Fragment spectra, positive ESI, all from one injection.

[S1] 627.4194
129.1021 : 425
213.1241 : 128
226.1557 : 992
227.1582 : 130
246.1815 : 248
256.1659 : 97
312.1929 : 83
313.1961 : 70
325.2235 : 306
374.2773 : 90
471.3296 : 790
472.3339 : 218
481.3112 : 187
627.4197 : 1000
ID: Likely formula C29H54N8O7 ([M+H]+, ion C29H55N8O7+). Likely class: Polypeptides. Estimated probability 0.98. RT = 0.9 min.
Possible structures for C29H54N8O7 [M+H]+ (probability): CC(C)C(NC(=O)C(CCCCN)NC(=O)C1CCCN1C(=O)C(NC(=O)CN)C(C)C)C(=O)NC(CCCCN)C(=O)O (in silico) (19%); none of these (81%)
Annotated peaks: 627.4197: precursor; 481.3112: C18H41N8O7+; 471.3296: C22H43N6O5+; 374.2773: C17H36N5O4+; 256.1659: C12H22N3O3+; 246.1815: C11H24N3O3+; 226.1557: C11H20N3O2+; 213.1241: C10H17N2O3+; 129.1021: C6H13N2O+

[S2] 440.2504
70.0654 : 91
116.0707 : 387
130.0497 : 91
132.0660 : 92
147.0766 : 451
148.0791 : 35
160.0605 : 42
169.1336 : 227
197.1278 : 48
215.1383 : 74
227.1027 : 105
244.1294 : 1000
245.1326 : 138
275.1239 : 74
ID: Likely formula C20H33N5O6 ([M+H]+, ion C20H34N5O6+). Estimated probability 0.99. RT = 0.6 min.
Possible structures for C20H33N5O6 [M+H]+ (probability): CC(C)C(NC(=O)C1CCCN1)C(=O)N1CCCC1C(=O)NC(CCC(N)=O)C(=O)O (in silico) (18%); none of these (82%)
Annotated peaks: 275.1239: C11H19N2O6+; 244.1294: C10H18N3O4+; 227.1027: C10H15N2O4+; 215.1383: C10H19N2O3+; 197.1278: C10H17N2O2+; 169.1336: C9H17N2O+; 160.0605: C6H10NO4+; 147.0766: C5H11N2O3+; 132.0660: C5H10NO3+; 130.0497: C5H8NO3+; 116.0707: C5H10NO2+; 70.0654: C4H8N+

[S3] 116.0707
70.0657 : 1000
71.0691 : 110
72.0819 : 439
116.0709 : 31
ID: Composition C5H10NO2+; not identified further. Likely class: Carboxylic acids and derivatives. May be an in-source fragment. Estimated probability 1.00. RT = 0.3 min.
Annotated peaks: 116.0709: precursor; 70.0657: C4H8N+ (loss of CH2O2)

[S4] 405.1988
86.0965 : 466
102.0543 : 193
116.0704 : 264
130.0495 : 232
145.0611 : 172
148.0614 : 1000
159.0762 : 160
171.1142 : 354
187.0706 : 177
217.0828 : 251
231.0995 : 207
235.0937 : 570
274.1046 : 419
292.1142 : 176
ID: Likely formula C16H28N4O8 ([M+H]+, ion C16H29N4O8+). Estimated probability 0.97. RT = 0.5 min.
Possible structures for C16H28N4O8 [M+H]+ (probability): CC(C)CC(N)C(=O)NCC(=O)NC(CO)C(=O)NC(CCC(=O)O)C(=O)O (13%); none of these (87%)
Annotated peaks: 292.1142: C10H18N3O7+; 217.0828: C8H13N2O5+; 187.0706: C7H11N2O4+; 159.0762: C6H11N2O3+; 148.0614: C5H10NO4+; 145.0611: C5H9N2O3+; 130.0495: C5H8NO3+; 116.0704: C5H10NO2+; 102.0543: C4H8NO2+; 86.0965: C5H12N+

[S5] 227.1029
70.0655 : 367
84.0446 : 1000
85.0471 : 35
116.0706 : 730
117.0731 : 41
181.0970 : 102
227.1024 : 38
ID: C10H14N2O4, seen as [M+H]+. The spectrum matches PyroGlu-Pro, O=C1CCC(C(=O)N2CCCC2C(=O)O)N1 (MSI level 2). Compound class: Organic acids and derivatives / Carboxylic acids and derivatives. RT = 0.7 min.
Annotated peaks: 227.1024: precursor; 181.0970: C9H13N2O2+ (loss of CH2O2); 116.0706: C5H10NO2+; 84.0446: C4H6NO+; 70.0655: C4H8N+ pyrrolinium (proline/pyrrolidine immonium)

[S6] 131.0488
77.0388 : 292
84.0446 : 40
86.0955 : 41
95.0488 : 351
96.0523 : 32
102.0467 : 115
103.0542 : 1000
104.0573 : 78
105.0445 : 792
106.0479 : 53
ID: Composition C9H7O+; not identified further. Estimated probability 1.00. RT = 0.6 min.
Annotated peaks: 103.0542: C8H7+ (loss of CO); 102.0467: C8H6+•; 77.0388: C6H5+ (loss of C3H2O)

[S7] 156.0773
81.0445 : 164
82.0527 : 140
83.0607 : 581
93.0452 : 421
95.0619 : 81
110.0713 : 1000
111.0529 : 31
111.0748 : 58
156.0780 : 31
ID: [M+H]+ of histidine (C6H9N3O2); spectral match. NC(Cc1c[nH]cn1)C(=O)O. RT = 0.3 min.
Annotated peaks: 156.0780: precursor; 110.0713: C5H8N3+ histidine immonium; 93.0452: C5H5N2+ (loss of CH5NO2); 83.0607: C4H7N2+ (loss of C2H3NO2); 81.0445: C4H5N2+ (loss of C2H5NO2)

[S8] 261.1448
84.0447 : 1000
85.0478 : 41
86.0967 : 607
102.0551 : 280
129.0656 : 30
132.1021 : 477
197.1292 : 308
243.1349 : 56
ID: Composition C11H21N2O5+; not identified further. Likely class: Carboxylic acids and derivatives. Estimated probability 1.00. RT = 0.9 min.
Annotated peaks: 243.1349: C11H19N2O4+ (loss of H2O); 197.1292: C10H17N2O2+ (loss of CH2O2 + H2O); 132.1021: C6H14NO2+; 102.0551: C4H8NO2+; 86.0967: C5H12N+; 84.0447: C4H6NO+

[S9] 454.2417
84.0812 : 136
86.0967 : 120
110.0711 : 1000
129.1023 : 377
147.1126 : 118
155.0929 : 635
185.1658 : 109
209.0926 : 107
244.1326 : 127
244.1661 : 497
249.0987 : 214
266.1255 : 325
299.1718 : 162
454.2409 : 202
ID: Likely formula C19H31N7O6 ([M+H]+, ion C19H32N7O6+). Likely class: Polypeptides. Estimated probability 0.95. RT = 0.6 min.
Annotated peaks: 454.2409: precursor; 299.1718: C13H23N4O4+; 266.1255: C11H16N5O3+; 249.0987: C11H13N4O3+; 244.1661: C11H22N3O3+; 244.1326: C15H18NO2+; 209.0926: C10H13N2O3+; 185.1658: C10H21N2O+; 155.0929: C6H11N4O+; 147.1126: C6H15N2O2+; 129.1023: C6H13N2O+; 110.0711: C5H8N3+; 86.0967: C5H12N+; 84.0812: C5H10N+

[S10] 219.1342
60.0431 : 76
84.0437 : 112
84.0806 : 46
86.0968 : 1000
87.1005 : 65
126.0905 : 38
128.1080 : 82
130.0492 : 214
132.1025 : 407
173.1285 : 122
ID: Likely formula C9H18N2O4 ([M+H]+, ion C9H19N2O4+). Likely class: Carboxylic acids and derivatives. Estimated probability 0.97. RT = 0.6 min.
Possible structures for C9H18N2O4 [M+H]+ (probability): Serylleucine, CC(C)CC(NC(=O)C(N)CO)C(=O)O (30%); Ser-Ile, CCC(C)C(NC(=O)C(N)CO)C(=O)O (6%); none of these (64%)
Annotated peaks: 173.1285: C8H17N2O2+ (loss of CH2O2); 132.1025: C6H14NO2+ (loss of C3H5NO2); 130.0492: C5H8NO3+ (loss of C4H11NO); 128.1080: C7H14NO+ (loss of C2H5NO3); 86.0968: C5H12N+; 84.0806: C5H10N+; 84.0437: C4H6NO+

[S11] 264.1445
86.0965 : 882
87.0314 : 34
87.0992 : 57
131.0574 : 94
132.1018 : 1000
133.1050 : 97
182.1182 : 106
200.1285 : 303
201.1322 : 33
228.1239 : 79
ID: Likely formula C11H21NO6 ([M+H]+, ion C11H22NO6+). Likely class: Carboxylic acids and derivatives. Estimated probability 0.96. RT = 0.5 min.
Possible structures for C11H21NO6 [M+H]+ (probability): CC(C)CC(NCC(=O)C(O)C(O)CO)C(=O)O (8%); CC(C)CC(NC1OC(CO)C(O)C1O)C(=O)O (in silico) (3%); CC(C)CC(NC(=O)CC(O)C(O)CO)C(=O)O (in silico) (3%); none of these (86%)
Annotated peaks: 228.1239: C11H18NO4+ (loss of 2 H2O); 200.1285: C10H18NO3+ (loss of CH2O2 + H2O); 182.1182: C10H16NO2+ (loss of CH6O4); 132.1018: C6H14NO2+; 86.0965: C5H12N+

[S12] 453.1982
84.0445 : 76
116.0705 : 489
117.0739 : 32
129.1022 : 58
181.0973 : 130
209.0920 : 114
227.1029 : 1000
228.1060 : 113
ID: Composition C20H29N4O8+; not identified further. Estimated probability 0.93. RT = 0.8 min.
Annotated peaks: 227.1029: C10H15N2O4+; 209.0920: C10H13N2O3+; 181.0973: C9H13N2O2+; 129.1022: C6H13N2O+; 116.0705: C5H10NO2+; 84.0445: C4H6NO+

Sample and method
Source given for the study: food metagenome
Mass spectrometer: maXis
Study design: Untargeted LC-MS/MS metabolomics of simple and complex foods extracted in ethanol, part of a global food survey (plate 1). Samples were run at different dilutions alongside solvent blanks and standard mixes.
Preparation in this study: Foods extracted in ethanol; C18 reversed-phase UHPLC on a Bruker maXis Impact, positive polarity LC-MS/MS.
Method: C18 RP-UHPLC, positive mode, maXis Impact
Extract: ethanol
Dose: 1x dilution
Material: food
Dataset: FOOD Project - Plate 1
